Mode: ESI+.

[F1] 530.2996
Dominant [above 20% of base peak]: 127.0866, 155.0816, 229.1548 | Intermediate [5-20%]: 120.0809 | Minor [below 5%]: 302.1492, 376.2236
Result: C27H40N5O6+; most likely C27H39N5O6 as [M+H]+. No structure assigned. It comes off at 2.9 min.
Structure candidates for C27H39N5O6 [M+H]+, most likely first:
CCC(C)C(NC(=O)C1CCCN1C(=O)C(Cc1ccccc1)NC(=O)C1CCCN1C(=O)CN)C(=O)O, p=0.49
CC(C)CC(NC(=O)C1CCCN1C(=O)C(Cc1ccccc1)NC(=O)C1CCCN1C(=O)CN)C(=O)O, p=0.21
not listed, p=0.30
Peaks:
120.0809 C8H10N+
127.0866 C6H11N2O+
155.0816 C7H11N2O2+
229.1548 C11H21N2O3+
376.2236 C20H30N3O4+

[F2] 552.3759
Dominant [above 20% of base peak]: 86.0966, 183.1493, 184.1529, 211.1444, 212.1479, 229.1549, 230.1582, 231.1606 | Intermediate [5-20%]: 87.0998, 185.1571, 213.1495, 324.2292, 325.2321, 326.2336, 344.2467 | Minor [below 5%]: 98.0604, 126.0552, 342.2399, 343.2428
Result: C28H50N5O6+; most likely C28H49N5O6 as [M+H]+. No structure assigned. It comes off at 3.1 min.
Structure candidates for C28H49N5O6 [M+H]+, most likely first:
CCC(C)C(N)C(=O)N1CCCC1C(=O)NC(C(=O)N1CCCC1C(=O)NC(C(=O)O)C(C)CC)C(C)CC (in silico), p=0.12
CC(C)CC(N)C(=O)N1CCCC1C(=O)NC(CC(C)C)C(=O)N1CCCC1C(=O)NC(CC(C)C)C(=O)O, p=0.04
not listed, p=0.84
Peaks:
86.0966 C5H12N+
183.1493 C10H19N2O+
211.1444 C11H19N2O2+
229.1549 C11H21N2O3+
324.2292 C17H30N3O3+
326.2336 C18H32NO4+

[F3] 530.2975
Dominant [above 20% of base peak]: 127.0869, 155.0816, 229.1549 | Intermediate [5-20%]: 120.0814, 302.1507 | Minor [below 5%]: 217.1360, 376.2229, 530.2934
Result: C27H40N5O6+; most likely C27H39N5O6 as [M+H]+. No structure assigned. Likely class: Polypeptides. It comes off at 3.0 min.
Structure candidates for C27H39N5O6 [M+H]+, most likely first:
CCC(C)C(NC(=O)C1CCCN1C(=O)C(Cc1ccccc1)NC(=O)C1CCCN1C(=O)CN)C(=O)O, p=0.49
CC(C)CC(NC(=O)C1CCCN1C(=O)C(Cc1ccccc1)NC(=O)C1CCCN1C(=O)CN)C(=O)O, p=0.21
not listed, p=0.30
Peaks:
120.0814 C8H10N+
127.0869 C6H11N2O+
155.0816 C7H11N2O2+
229.1549 C11H21N2O3+
302.1507 C16H20N3O3+
530.2934 C27H40N5O6+ (precursor)

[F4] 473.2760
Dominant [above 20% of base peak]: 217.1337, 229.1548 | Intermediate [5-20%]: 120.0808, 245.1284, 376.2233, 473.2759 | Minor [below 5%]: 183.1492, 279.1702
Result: C25H37N4O5+; most likely C25H36N4O5 as [M+H]+. No structure assigned. Likely class: Polypeptides. It comes off at 2.7 min.
Structure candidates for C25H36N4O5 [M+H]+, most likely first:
CCC(C)C(NC(=O)C1CCCN1C(=O)C(Cc1ccccc1)NC(=O)C1CCCN1)C(=O)O (in silico), p=0.19
CC(C)CC(NC(=O)C1CCCN1C(=O)C(Cc1ccccc1)NC(=O)C1CCCN1)C(=O)O (in silico), p=0.03
not listed, p=0.78
Peaks:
120.0808 C8H10N+
217.1337 C13H17N2O+
229.1548 C11H21N2O3+
245.1284 C14H17N2O2+
376.2233 C20H30N3O4+ (loss of C5H7NO)
473.2759 C25H37N4O5+ (precursor)

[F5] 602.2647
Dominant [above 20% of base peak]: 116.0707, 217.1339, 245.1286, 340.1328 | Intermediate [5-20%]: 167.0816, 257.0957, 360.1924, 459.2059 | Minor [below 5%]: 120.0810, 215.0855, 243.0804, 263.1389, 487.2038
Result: C29H40N5O7S+; most likely C29H39N5O7S as [M+H]+. No structure assigned. It comes off at 3.0 min.
Structure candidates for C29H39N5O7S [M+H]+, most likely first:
CSCCC(NC(=O)C1CCC(=O)N1)C(=O)N1CCCC1C(=O)NC(Cc1ccccc1)C(=O)N1CCCC1C(=O)O (in silico), p=0.22
not listed, p=0.78
Peaks:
116.0707 C5H10NO2+
120.0810 C8H10N+
167.0816 C8H11N2O2+
217.1339 C13H17N2O+
245.1286 C14H17N2O2+
263.1389 C14H19N2O3+
340.1328 C15H22N3O4S+
459.2059 C23H31N4O4S+

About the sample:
Organisms in the study include: Pseudomonas, Bacillus
Acquired on: Q Exactive
Study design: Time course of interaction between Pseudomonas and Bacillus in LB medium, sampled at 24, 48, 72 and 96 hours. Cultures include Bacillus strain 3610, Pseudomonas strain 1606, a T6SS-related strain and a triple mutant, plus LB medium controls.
This injection: medium: LB; time: 96 hours
Data set: Pseud Bac timecourse
